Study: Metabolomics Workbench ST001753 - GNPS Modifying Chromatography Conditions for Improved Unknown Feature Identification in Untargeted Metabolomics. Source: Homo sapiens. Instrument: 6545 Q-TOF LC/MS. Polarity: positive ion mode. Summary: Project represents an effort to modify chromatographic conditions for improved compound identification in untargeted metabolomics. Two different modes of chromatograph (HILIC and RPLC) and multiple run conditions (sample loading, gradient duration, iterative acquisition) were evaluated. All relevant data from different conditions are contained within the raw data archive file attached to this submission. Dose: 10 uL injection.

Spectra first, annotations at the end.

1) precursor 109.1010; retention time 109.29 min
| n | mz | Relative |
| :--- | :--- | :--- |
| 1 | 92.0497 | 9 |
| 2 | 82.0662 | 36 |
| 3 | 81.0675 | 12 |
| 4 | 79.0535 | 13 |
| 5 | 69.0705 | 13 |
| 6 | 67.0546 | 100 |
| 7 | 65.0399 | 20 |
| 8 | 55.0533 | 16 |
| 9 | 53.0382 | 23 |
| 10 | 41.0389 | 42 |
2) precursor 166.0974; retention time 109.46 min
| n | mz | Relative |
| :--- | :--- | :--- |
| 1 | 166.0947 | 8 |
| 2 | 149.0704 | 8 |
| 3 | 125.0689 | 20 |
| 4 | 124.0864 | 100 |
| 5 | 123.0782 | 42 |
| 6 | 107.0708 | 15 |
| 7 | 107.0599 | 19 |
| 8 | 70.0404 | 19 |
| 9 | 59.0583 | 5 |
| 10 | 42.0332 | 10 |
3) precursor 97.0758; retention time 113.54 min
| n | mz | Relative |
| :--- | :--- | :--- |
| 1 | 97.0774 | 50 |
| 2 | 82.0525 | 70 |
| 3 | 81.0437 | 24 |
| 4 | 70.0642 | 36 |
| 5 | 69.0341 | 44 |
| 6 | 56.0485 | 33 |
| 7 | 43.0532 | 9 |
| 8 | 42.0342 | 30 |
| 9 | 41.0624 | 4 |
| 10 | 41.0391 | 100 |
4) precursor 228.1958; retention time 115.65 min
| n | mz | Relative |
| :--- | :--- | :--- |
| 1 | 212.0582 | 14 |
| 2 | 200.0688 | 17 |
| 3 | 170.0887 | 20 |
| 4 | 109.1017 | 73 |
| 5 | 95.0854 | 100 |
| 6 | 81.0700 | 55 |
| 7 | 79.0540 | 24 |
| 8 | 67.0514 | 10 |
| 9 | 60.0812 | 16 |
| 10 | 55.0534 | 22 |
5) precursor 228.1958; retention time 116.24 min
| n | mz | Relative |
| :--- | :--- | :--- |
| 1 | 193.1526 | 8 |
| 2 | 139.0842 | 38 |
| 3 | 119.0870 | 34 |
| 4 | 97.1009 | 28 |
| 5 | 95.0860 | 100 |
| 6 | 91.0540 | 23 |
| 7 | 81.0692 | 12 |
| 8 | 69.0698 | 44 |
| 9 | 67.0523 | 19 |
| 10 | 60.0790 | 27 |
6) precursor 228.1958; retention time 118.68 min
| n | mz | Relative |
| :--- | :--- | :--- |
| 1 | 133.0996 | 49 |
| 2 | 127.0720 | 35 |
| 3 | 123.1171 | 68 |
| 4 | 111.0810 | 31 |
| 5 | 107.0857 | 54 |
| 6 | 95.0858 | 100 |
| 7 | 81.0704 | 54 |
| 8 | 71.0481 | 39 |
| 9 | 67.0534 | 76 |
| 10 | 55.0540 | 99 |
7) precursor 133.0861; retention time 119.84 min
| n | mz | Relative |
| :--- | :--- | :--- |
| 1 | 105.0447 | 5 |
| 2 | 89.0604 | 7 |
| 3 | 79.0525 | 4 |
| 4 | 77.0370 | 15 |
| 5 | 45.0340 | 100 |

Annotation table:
1 (109.1010): Ion formula C8H13+; adduct and structure open. May be an in-source fragment.
Annotated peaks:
41.0389: C3H5+
53.0382: C4H5+
55.0533: C4H7+
67.0546: C5H7+
69.0705: C5H9+
79.0535: C6H7+
2 (166.0974): Likely formula C8H11N3O ([M+H]+, ion C8H12N3O+).
Possible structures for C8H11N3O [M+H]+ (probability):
N-(2,4-diaminophenyl)acetamide, CC(=O)Nc1ccc(N)cc1N: 0.04
CC(=O)Nc1cc(C)cc(N)n1 (in silico): 0.04
CC(=O)Nc1ccc(C)c(N)n1 (in silico): 0.03
something else: 0.89
Annotated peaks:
42.0332: C2H4N+
107.0599: C6H7N2+
123.0782: C6H9N3+•
124.0864: C6H10N3+
149.0704: C8H9N2O+
3 (97.0758): Ion formula C5H9N2+; adduct and structure open.
Annotated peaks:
41.0391: C3H5+
42.0342: C2H4N+
43.0532: C3H7+
56.0485: C3H6N+
70.0642: C4H8N+
81.0437: C4H5N2+
4 (228.1958): Ion formula C13H26NO2+; adduct and structure open.
Annotated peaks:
55.0534: C4H7+
60.0812: C3H10N+
79.0540: C6H7+
81.0700: C6H9+
95.0854: C7H11+
109.1017: C8H13+
5 (228.1958): Ion formula C13H26NO2+; adduct and structure open.
Annotated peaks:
69.0698: C5H9+
81.0692: C6H9+
91.0540: C7H7+
95.0860: C7H11+
97.1009: C7H13+
6 (228.1958): Ion formula C13H26NO2+; adduct and structure open.
Annotated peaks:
55.0540: C4H7+
67.0534: C5H7+
71.0481: C4H7O+
81.0704: C6H9+
95.0858: C7H11+
107.0857: C8H11+
111.0810: C7H11O+
123.1171: C9H15+
7 (133.0861): Ion formula C6H13O3+; adduct and structure open. May be an in-source fragment.
Annotated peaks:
45.0340: C2H5O+
89.0604: C4H9O2+
